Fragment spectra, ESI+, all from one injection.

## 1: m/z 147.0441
147.0443|36 "precursor"; 119.0495|100 "C8H7O+ (loss of CO)"; 117.1416|4; 91.0549|50 "C7H7+ (loss of C2O2)".
Identity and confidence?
Ion formula C9H7O2+; adduct and structure open. Possibly formed in the source. Confidence 1.00.

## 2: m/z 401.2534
383.2444|89 "C21H35O6+ (loss of H2O)"; 365.2322|61 "C21H33O5+ (loss of 2 H2O)"; 233.1895|54; 221.1909|69 "C15H25O+"; 205.1953|39 "C15H25+"; 203.1797|55 "C15H23+"; 159.1169|41 "C12H15+"; 147.1174|59 "C11H15+"; 143.1070|44 "C8H15O2+"; 135.1170|100 "C10H15+"; 133.1017|49 "C10H13+"; 123.1171|64 "C9H15+"; 121.1017|58 "C9H13+"; 119.0857|43 "C9H11+"; 109.1019|62 "C8H13+"; 107.0860|92 "C8H11+"; 105.0700|66 "C8H9+"; 95.0861|65 "C7H11+"; 93.0705|48 "C7H9+"; 85.0290|43 "C4H5O2+"; 81.0706|77 "C6H9+"; 69.0706|53 "C5H9+".
Identity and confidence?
C21H37O7+; most likely C21H36O7 as [M+H]+. No structure assigned. Confidence 0.73.

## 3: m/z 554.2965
309.0989|4; 193.1587|100 "C13H21O+"; 175.1483|4 "C13H19+"; 147.0439|48 "C9H7O2+"; 135.1168|10 "C10H15+"; 133.1012|15 "C10H13+"; 109.1017|8 "C8H13+"; 99.0809|90 "C6H11O+"; 93.0703|5 "C7H9+"; 85.0653|9 "C5H9O+".
What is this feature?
C28H44NO10+; most likely C28H40O10 as [M+NH4]+. No structure assigned. Confidence 0.92.

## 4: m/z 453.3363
453.3369|87 "precursor"; 435.3221|15; 407.3311|100 "C29H43O+ (loss of CH2O2)"; 267.2105|16 "C20H27+"; 247.1694|17 "C16H23O2+"; 235.1698|26 "C15H23O2+"; 219.1744|71 "C15H23O+"; 215.1802|20 "C16H23+"; 213.1637|42 "C16H21+"; 203.1791|24 "C15H23+"; 201.1638|82 "C15H21+"; 191.1791|15 "C14H23+"; 191.1416|13; 189.1635|69 "C14H21+"; 187.1483|47 "C14H19+"; 177.1640|29 "C13H21+"; 175.1478|17 "C13H19+"; 173.1314|18; 163.1480|23 "C12H19+"; 161.1324|28 "C12H17+"; 159.1167|27 "C12H15+"; 147.1170|17 "C11H15+"; 145.1013|36 "C11H13+"; 135.1170|19 "C10H15+"; 133.1012|28 "C10H13+"; 131.0852|18 "C10H11+"; 123.1167|20 "C9H15+"; 121.1014|35 "C9H13+"; 119.0857|43 "C9H11+"; 109.1013|21 "C8H13+"; 107.0857|42 "C8H11+"; 105.0705|19 "C8H9+"; 95.0860|33 "C7H11+"; 93.0703|22 "C7H9+"; 83.0495|15 "C5H7O+"; 81.0704|17 "C6H9+".
Identity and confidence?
Ion formula C30H45O3+; adduct and structure open. Confidence 1.00.

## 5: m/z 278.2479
278.2474|39 "precursor"; 261.2210|69 "C18H29O+ (loss of NH3)"; 243.2111|44 "C18H27+ (loss of H2O + NH3)"; 233.2263|9 "C17H29+ (loss of CH3NO)"; 187.1483|15; 179.1444|8 "C12H19O+ (loss of C6H13N)"; 177.1642|16 "C13H21+"; 173.1331|15; 163.1485|20 "C12H19+"; 161.1328|15 "C12H17+"; 159.1166|11; 151.1490|9 "C11H19+"; 149.1327|23 "C11H17+"; 149.0966|10 "C10H13O+"; 147.1171|15 "C11H15+"; 145.1015|15 "C11H13+"; 137.1325|14 "C10H17+"; 135.1172|26 "C10H15+"; 133.1009|11 "C10H13+"; 131.0858|14 "C10H11+"; 123.1170|25 "C9H15+"; 121.1016|36 "C9H13+"; 119.0858|8 "C9H11+"; 109.1016|45 "C8H13+"; 107.0860|37 "C8H11+"; 105.0704|12 "C8H9+"; 100.0763|8 "C5H10NO+"; 95.0860|100 "C7H11+"; 93.0704|29 "C7H9+"; 91.0543|8 "C7H7+"; 83.0861|12 "C6H11+"; 81.0705|97 "C6H9+"; 79.0549|16 "C6H7+"; 69.0706|9 "C5H9+"; 67.0550|77 "C5H7+"; 55.0551|16 "C4H7+".
Identity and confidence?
Ion formula C18H32NO+; adduct and structure open. Confidence 0.96.

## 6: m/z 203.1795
203.1795|100 "precursor"; 175.1486|5 "C13H19+ (loss of C2H4)"; 161.1326|21 "C12H17+ (loss of C3H6)"; 160.1246|5; 147.1169|92 "C11H15+ (loss of C4H8)"; 145.1016|4 "C11H13+ (loss of C4H10)"; 133.1012|46 "C10H13+ (loss of C5H10)"; 123.1167|5 "C9H15+ (loss of C6H8)"; 121.1015|11 "C9H13+ (loss of C6H10)"; 119.0856|24 "C9H11+ (loss of C6H12)"; 109.1015|27 "C8H13+ (loss of C7H10)"; 107.0858|10 "C8H11+ (loss of C7H12)"; 105.0704|32 "C8H9+ (loss of C7H14)"; 95.0860|31 "C7H11+"; 93.0704|6 "C7H9+"; 91.0548|5 "C7H7+"; 83.0860|6 "C6H11+"; 81.0705|59 "C6H9+"; 69.0705|7 "C5H9+"; 67.0549|4 "C5H7+".
Best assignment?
Ion formula C15H23+; adduct and structure open. Confidence 1.00.

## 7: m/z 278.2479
278.2477|40 "precursor"; 261.2212|73 "C18H29O+ (loss of NH3)"; 243.2106|53 "C18H27+ (loss of H2O + NH3)"; 233.2278|5 "C17H29+ (loss of CH3NO)"; 191.1432|5 "C13H19O+ (loss of C5H13N)"; 187.1484|5; 177.1635|14 "C13H21+"; 175.1482|5 "C13H19+"; 173.1328|21; 163.1482|27 "C12H19+"; 161.1326|16 "C12H17+"; 159.1168|9; 151.1480|8 "C11H19+"; 149.1325|19 "C11H17+"; 147.1170|6 "C11H15+"; 145.1013|13 "C11H13+"; 137.1329|8 "C10H17+"; 135.1168|27 "C10H15+"; 133.1012|9 "C10H13+"; 131.0855|18 "C10H11+"; 123.1170|21 "C9H15+"; 121.1014|33 "C9H13+"; 119.0859|5 "C9H11+"; 109.1016|50 "C8H13+"; 107.0859|29 "C8H11+"; 105.0706|5 "C8H9+"; 96.1317|4; 95.0861|89 "C7H11+"; 93.0704|33 "C7H9+"; 83.0861|6 "C6H11+"; 81.0705|100 "C6H9+"; 79.0549|19 "C6H7+"; 69.0707|7 "C5H9+"; 67.0551|59 "C5H7+"; 57.0706|12 "C4H9+"; 55.0549|5 "C4H7+".
Identity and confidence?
Ion formula C18H32NO+; adduct and structure open. Confidence 0.96.

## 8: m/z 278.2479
278.2476|30 "precursor"; 261.2215|53 "C18H29O+ (loss of NH3)"; 243.2110|36 "C18H27+ (loss of H2O + NH3)"; 187.1488|12; 177.1640|12 "C13H21+"; 173.1324|15; 163.1483|19 "C12H19+"; 161.1328|11 "C12H17+"; 159.1169|10; 151.1482|8 "C11H19+"; 151.1120|5 "C10H15O+"; 149.1328|18 "C11H17+"; 147.1170|11 "C11H15+"; 145.1011|13 "C11H13+"; 137.1327|13 "C10H17+"; 135.1171|23 "C10H15+"; 133.1015|12 "C10H13+"; 131.0859|13 "C10H11+"; 123.1172|22 "C9H15+"; 123.0805|4 "C8H11O+"; 121.1016|29 "C9H13+"; 119.0857|7 "C9H11+"; 109.1015|40 "C8H13+"; 107.0859|30 "C8H11+"; 105.0703|9 "C8H9+"; 100.0763|5 "C5H10NO+"; 95.0861|82 "C7H11+"; 93.0706|36 "C7H9+"; 91.0547|9 "C7H7+"; 85.0654|5 "C5H9O+"; 83.0862|10 "C6H11+"; 81.0706|100 "C6H9+"; 79.0550|18 "C6H7+"; 69.0707|13 "C5H9+"; 67.0551|62 "C5H7+"; 55.0550|10 "C4H7+".
Which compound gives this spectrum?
Ion formula C18H32NO+; adduct and structure open. Confidence 0.98.

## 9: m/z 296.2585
296.2590|55 "precursor"; 279.2320|100 "C18H31O2+ (loss of NH3)"; 261.2203|32; 243.2109|32 "C18H27+ (loss of 2 H2O + NH3)"; 181.1594|11 "C12H21O+"; 176.0367|6; 167.1435|7 "C11H19O+"; 165.1271|13 "C11H17O+"; 163.1480|15 "C12H19+"; 163.1114|10; 151.1120|6 "C10H15O+"; 147.1169|55 "C11H15+"; 135.1171|9 "C10H15+"; 123.1169|7 "C9H15+"; 121.1009|7 "C9H13+"; 109.1014|8 "C8H13+"; 107.0857|7 "C8H11+"; 105.0703|12 "C8H9+"; 99.0808|45 "C6H11O+"; 95.0859|32 "C7H11+"; 91.0547|11 "C7H7+"; 83.0858|14 "C6H11+"; 81.0704|26 "C6H9+"; 79.0550|8 "C6H7+"; 72.0894|6; 71.0863|81 "C5H11+"; 69.0707|8 "C5H9+"; 67.0549|18 "C5H7+"; 55.9201|6.
Annotation?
Ion formula C18H34NO2+; adduct and structure open. Confidence 0.99.

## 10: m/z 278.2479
278.2477|57 "precursor"; 261.2211|80 "C18H29O+ (loss of NH3)"; 243.2106|40 "C18H27+ (loss of H2O + NH3)"; 187.1473|8; 177.1629|10; 173.1322|16; 163.1483|18 "C12H19+"; 163.1117|6 "C11H15O+"; 161.1323|15 "C12H17+"; 159.1167|7; 151.1486|6 "C11H19+"; 149.1322|19 "C11H17+"; 147.1166|11 "C11H15+"; 145.1013|12 "C11H13+"; 137.1322|12 "C10H17+"; 135.1165|22 "C10H15+"; 133.1013|13 "C10H13+"; 131.0857|13 "C10H11+"; 128.1069|7 "C7H14NO+"; 123.1170|32 "C9H15+"; 121.1013|32 "C9H13+"; 119.0858|11 "C9H11+"; 109.1014|54 "C8H13+"; 107.0857|27 "C8H11+"; 105.0703|11 "C8H9+"; 100.0761|6 "C5H10NO+"; 97.1016|7 "C7H13+"; 95.0860|85 "C7H11+"; 93.0704|34 "C7H9+"; 91.0544|8 "C7H7+"; 83.0862|10 "C6H11+"; 81.0704|100 "C6H9+"; 79.0549|15 "C6H7+"; 69.0705|15 "C5H9+"; 67.0550|68 "C5H7+"; 55.0550|8 "C4H7+".
What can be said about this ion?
Ion formula C18H32NO+; adduct and structure open. Confidence 0.98.

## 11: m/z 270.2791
270.2791|100 "precursor"; 265.0876|2; 116.1076|2 "C6H14NO+"; 102.0918|6 "C5H12NO+"; 88.0762|10 "C4H10NO+"; 69.9275|1; 57.0707|3 "C4H9+".
What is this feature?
C17H36NO+; most likely C17H35NO as [M+H]+. No structure assigned. Confidence 0.96.
Ranked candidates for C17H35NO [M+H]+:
  Heptadecanamide, CCCCCCCCCCCCCCCCC(N)=O, p=12%
  none of these, p=88%
